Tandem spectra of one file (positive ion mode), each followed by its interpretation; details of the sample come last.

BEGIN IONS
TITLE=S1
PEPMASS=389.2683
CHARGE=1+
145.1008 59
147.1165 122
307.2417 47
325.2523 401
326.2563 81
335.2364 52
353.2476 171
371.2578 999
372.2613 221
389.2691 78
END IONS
Ion formula C24H37O4+; adduct and structure open. Estimated probability 1.00. RT 311 s.
Peak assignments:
- 145.1008 C11H13+
- 147.1165 C11H15+
- 307.2417 C23H31+ (CH6O4 lost)
- 325.2523 C23H33O+ (CH2O2 + H2O lost)
- 335.2364 C24H31O+ (3 H2O lost)
- 353.2476 C24H33O2+ (2 H2O lost)
- 371.2578 C24H35O3+ (H2O lost)
- 389.2691 C24H37O4+ (precursor)

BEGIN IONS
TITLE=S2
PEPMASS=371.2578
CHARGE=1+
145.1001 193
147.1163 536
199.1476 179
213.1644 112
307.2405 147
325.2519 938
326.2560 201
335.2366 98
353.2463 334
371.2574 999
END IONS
Ion formula C24H35O3+; adduct and structure open. May be an in-source fragment. Estimated probability 1.00. RT 311 s.
Peak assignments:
- 145.1001 C11H13+
- 147.1163 C11H15+
- 199.1476 C15H19+
- 213.1644 C16H21+
- 307.2405 C23H31+ (CH2O2 + H2O lost)
- 325.2519 C23H33O+ (CH2O2 lost)
- 335.2366 C24H31O+ (2 H2O lost)
- 353.2463 C24H33O2+ (H2O lost)
- 371.2574 C24H35O3+ (precursor)

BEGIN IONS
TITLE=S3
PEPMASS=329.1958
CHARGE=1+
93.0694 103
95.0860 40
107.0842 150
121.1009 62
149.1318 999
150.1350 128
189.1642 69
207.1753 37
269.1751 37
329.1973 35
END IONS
Likely formula C17H28O6 ([M+H]+, ion C17H29O6+). Class: Carboxylic acids and derivatives. Estimated probability 0.90. RT 314 s.
Peak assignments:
- 93.0694 C7H9+
- 107.0842 C8H11+
- 121.1009 C9H13+
- 149.1318 C11H17+
- 189.1642 C14H21+
- 329.1973 C17H29O6+ (precursor)

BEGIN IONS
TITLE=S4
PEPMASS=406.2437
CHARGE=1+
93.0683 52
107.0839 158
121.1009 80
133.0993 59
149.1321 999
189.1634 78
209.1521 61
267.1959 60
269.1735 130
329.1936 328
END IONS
Likely formula C19H32O8 ([M+NH4]+, ion C19H36NO8+). Estimated probability 0.95. RT 315 s.
Peak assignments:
- 121.1009 C9H13+
- 149.1321 C11H17+
- 189.1634 C14H21+
- 209.1521 C13H21O2+
- 267.1959 C16H27O3+
- 269.1735 C15H25O4+
- 329.1936 C17H29O6+ (C2H7NO2 lost)

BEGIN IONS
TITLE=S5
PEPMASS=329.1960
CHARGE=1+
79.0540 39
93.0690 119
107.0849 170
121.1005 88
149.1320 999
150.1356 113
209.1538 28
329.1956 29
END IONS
Likely formula C17H28O6 ([M+H]+, ion C17H29O6+). Estimated probability 0.90. RT 315 s.
Peak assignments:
- 93.0690 C7H9+
- 107.0849 C8H11+
- 121.1005 C9H13+
- 149.1320 C11H17+
- 329.1956 C17H29O6+ (precursor)

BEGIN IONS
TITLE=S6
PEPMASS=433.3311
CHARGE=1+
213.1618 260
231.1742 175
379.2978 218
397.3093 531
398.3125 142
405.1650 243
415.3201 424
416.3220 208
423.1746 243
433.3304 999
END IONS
Ion formula C27H45O4+; adduct and structure open. Estimated probability 1.00. RT 315 s.
Peak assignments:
- 213.1618 C16H21+
- 231.1742 C16H23O+
- 379.2978 C27H39O+ (3 H2O lost)
- 397.3093 C27H41O2+ (2 H2O lost)
- 415.3201 C27H43O3+ (H2O lost)

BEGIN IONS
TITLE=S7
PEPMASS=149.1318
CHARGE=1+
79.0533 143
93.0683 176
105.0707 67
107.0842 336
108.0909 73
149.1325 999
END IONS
Ion formula C11H17+; adduct and structure open. May be an in-source fragment. Estimated probability 0.94. RT 316 s.
Peak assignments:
- 79.0533 C6H7+ (C5H10 lost)
- 107.0842 C8H11+ (C3H6 lost)
- 149.1325 C11H17+ (precursor)

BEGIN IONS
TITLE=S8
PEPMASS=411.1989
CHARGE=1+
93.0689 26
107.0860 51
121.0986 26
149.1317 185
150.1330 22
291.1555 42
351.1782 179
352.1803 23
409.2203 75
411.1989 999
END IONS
Likely formula C19H32O8 ([M+Na]+, ion C19H32NaO8+). Estimated probability 0.97. RT 316 s.
Peak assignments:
- 93.0689 C7H9+
- 107.0860 C8H11+
- 149.1317 C11H17+
- 291.1555 C15H24NaO4+
- 411.1989 C19H32NaO8+ (precursor)

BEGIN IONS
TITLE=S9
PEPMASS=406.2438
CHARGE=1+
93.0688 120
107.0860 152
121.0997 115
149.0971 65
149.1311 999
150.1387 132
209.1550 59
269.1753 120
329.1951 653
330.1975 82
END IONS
Likely formula C19H32O8 ([M+NH4]+, ion C19H36NO8+). Estimated probability 0.96. RT 317 s.
Peak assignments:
- 93.0688 C7H9+
- 107.0860 C8H11+
- 149.1311 C11H17+
- 269.1753 C15H25O4+
- 329.1951 C17H29O6+ (C2H7NO2 lost)

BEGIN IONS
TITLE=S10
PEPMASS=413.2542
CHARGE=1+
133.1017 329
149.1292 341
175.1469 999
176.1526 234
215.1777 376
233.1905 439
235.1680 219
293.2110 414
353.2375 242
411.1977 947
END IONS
Ion formula C22H37O7+; adduct and structure open. Estimated probability 0.94. RT 323 s.
Peak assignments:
- 133.1017 C10H13+
- 175.1469 C13H19+
- 215.1777 C16H23+
- 233.1905 C16H25O+
- 235.1680 C15H23O2+
- 293.2110 C18H29O3+

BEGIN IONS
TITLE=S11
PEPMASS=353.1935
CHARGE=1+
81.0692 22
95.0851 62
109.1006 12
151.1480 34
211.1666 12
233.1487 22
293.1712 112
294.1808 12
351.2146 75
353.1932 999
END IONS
Likely formula C17H30O6 ([M+Na]+, ion C17H30NaO6+). Estimated probability 0.97. RT 335 s.
Peak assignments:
- 81.0692 C6H9+
- 95.0851 C7H11+
- 109.1006 C8H13+
- 151.1480 C11H19+
- 211.1666 C11H24NaO2+
- 293.1712 C15H26NaO4+ (C2H4O2 lost)
- 353.1932 C17H30NaO6+ (precursor)
Structure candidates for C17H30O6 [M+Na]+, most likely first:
- (3,7-diacetyloxy-2,8-dimethylnonan-5-yl) acetate, CC(=O)OC(CC(OC(C)=O)C(C)C)CC(OC(C)=O)C(C)C, p=0.11
- 2,2-bis(acetyloxymethyl)nonyl acetate, CCCCCCCC(COC(C)=O)(COC(C)=O)COC(C)=O, p=0.11
- something else, p=0.78

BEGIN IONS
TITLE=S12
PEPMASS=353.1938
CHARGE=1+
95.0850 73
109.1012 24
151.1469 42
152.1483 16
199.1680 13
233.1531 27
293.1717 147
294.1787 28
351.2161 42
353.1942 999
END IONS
Likely formula C17H30O6 ([M+Na]+, ion C17H30NaO6+). Estimated probability 0.96. RT 336 s.
Peak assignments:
- 95.0850 C7H11+
- 109.1012 C8H13+
- 151.1469 C11H19+
- 199.1680 C12H23O2+
- 233.1531 C15H21O2+
- 293.1717 C15H26NaO4+ (C2H4O2 lost)
- 353.1942 C17H30NaO6+ (precursor)
Structure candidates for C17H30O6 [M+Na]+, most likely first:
- (3,7-diacetyloxy-2,8-dimethylnonan-5-yl) acetate, CC(=O)OC(CC(OC(C)=O)C(C)C)CC(OC(C)=O)C(C)C, p=0.11
- 2,2-bis(acetyloxymethyl)nonyl acetate, CCCCCCCC(COC(C)=O)(COC(C)=O)COC(C)=O, p=0.11
- something else, p=0.78

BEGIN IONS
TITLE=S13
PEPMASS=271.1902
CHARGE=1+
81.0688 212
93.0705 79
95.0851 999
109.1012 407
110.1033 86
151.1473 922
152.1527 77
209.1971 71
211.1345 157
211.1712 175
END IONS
Likely formula C15H26O4 ([M+H]+, ion C15H27O4+). Estimated probability 0.91. RT 337 s.
Peak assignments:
- 81.0688 C6H9+
- 93.0705 C7H9+
- 95.0851 C7H11+
- 109.1012 C8H13+
- 151.1473 C11H19+
Structure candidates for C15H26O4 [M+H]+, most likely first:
- [(Z)-2-acetyloxyundec-5-enyl] acetate, CCCCCC=CCCC(COC(C)=O)OC(C)=O, p=0.08
- CC(=O)OCCC1C(C)(C)CCCC1(C)OC(C)=O, p=0.04
- CCCCCC=CCC(CCOC(C)=O)OC(C)=O (in silico), p=0.03
- something else, p=0.85

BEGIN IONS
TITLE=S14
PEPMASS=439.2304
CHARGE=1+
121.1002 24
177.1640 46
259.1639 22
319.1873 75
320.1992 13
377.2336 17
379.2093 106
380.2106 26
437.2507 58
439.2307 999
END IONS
Likely formula C21H36O8 ([M+Na]+, ion C21H36NaO8+). Estimated probability 0.98. RT 343 s.
Peak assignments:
- 121.1002 C9H13+
- 177.1640 C13H21+
- 319.1873 C17H28NaO4+
- 320.1992 C19H28O4+•
- 439.2307 C21H36NaO8+ (precursor)

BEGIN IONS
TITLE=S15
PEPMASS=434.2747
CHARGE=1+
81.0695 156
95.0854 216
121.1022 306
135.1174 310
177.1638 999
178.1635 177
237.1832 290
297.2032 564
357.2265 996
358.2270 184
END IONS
Likely formula C21H36O8 ([M+NH4]+, ion C21H40NO8+). Class: Carboxylic acids and derivatives. Estimated probability 0.99. RT 344 s.
Peak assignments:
- 81.0695 C6H9+
- 95.0854 C7H11+
- 177.1638 C13H21+
- 237.1832 C15H25O2+
- 297.2032 C17H29O4+
- 357.2265 C19H33O6+ (C2H7NO2 lost)
Structure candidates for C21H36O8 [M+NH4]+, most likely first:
- [7-acetyloxy-4,4-bis(3-acetyloxypropyl)heptyl] acetate, CC(=O)OCCCC(CCCOC(C)=O)(CCCOC(C)=O)CCCOC(C)=O, p=0.08
- [(2S,3S,4R)-2,3,4-triacetyloxytridecyl] acetate, CCCCCCCCCC(OC(C)=O)C(OC(C)=O)C(COC(C)=O)OC(C)=O, p=0.05
- something else, p=0.87

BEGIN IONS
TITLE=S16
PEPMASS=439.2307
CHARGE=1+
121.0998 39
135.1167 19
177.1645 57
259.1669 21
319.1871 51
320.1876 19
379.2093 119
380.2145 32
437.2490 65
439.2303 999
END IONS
Likely formula C21H36O8 ([M+Na]+, ion C21H36NaO8+). Estimated probability 0.98. RT 344 s.
Peak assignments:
- 121.0998 C9H13+
- 135.1167 C10H15+
- 259.1669 C15H24NaO2+
- 319.1871 C17H28NaO4+
- 439.2303 C21H36NaO8+ (precursor)

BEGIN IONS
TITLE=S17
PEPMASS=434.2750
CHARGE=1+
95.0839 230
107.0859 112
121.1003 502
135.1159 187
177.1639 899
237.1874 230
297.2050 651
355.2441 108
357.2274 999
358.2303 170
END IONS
Likely formula C21H36O8 ([M+NH4]+, ion C21H40NO8+). Estimated probability 0.98. RT 345 s.
Peak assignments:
- 107.0859 C8H11+
- 121.1003 C9H13+
- 135.1159 C10H15+
- 177.1639 C13H21+
- 297.2050 C17H29O4+
- 357.2274 C19H33O6+ (C2H7NO2 lost)
Structure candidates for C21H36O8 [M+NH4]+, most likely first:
- [7-acetyloxy-4,4-bis(3-acetyloxypropyl)heptyl] acetate, CC(=O)OCCCC(CCCOC(C)=O)(CCCOC(C)=O)CCCOC(C)=O, p=0.07
- [(2S,3S,4R)-2,3,4-triacetyloxytridecyl] acetate, CCCCCCCCCC(OC(C)=O)C(OC(C)=O)C(COC(C)=O)OC(C)=O, p=0.05
- something else, p=0.88

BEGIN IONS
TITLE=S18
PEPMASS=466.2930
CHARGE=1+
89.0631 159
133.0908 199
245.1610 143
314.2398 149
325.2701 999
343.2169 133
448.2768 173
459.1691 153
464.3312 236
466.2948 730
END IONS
Fragments are those of a lysophosphatidylethanolamine. Mass fits LPE 17:1, C22H44NO7P, as [M+H]+. The chain is known only by its carbons and double bonds. RT 347 s.

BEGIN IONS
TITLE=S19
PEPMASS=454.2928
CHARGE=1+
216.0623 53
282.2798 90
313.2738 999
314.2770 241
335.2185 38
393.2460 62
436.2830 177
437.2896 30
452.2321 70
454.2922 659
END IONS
Fragments are those of a lysophosphatidylethanolamine. Mass fits LPE 16:0, C21H44NO7P, as [M+H]+. Branching and the place of the chain on the backbone are not determined. RT 349 s.
Peak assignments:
- 216.0623 C5H15NO6P+
- 282.2798 C18H36NO+
- 313.2738 C19H37O3+
- 436.2830 C21H43NO6P+ (H2O lost)
- 454.2922 C21H45NO7P+ (precursor)

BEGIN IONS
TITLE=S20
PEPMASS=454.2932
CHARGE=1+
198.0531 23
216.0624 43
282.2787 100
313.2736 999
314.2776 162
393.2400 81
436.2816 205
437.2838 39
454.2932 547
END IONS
[M+H]+ of LPE 16:0, C21H44NO7P (rule-based lipid annotation). Branching and the place of the chain on the backbone are not determined. RT 350 s.
Peak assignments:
- 216.0624 C5H15NO6P+
- 282.2787 C18H36NO+
- 313.2736 C19H37O3+
- 393.2400 C19H38O6P+ (C2H7NO lost)
- 436.2816 C21H43NO6P+ (H2O lost)
- 454.2932 C21H45NO7P+ (precursor)

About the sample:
Species: Homo sapiens
Mass spectrometer: maXis impact HD
Preparation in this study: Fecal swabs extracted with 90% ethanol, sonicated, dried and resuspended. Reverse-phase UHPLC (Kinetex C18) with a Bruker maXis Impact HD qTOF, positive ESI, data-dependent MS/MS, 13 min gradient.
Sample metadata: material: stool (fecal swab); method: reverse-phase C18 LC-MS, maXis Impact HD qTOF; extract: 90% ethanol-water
Data set: American Gut Phase 1 - Metabolomics
Keywords: human, stool, fecal, metabolome
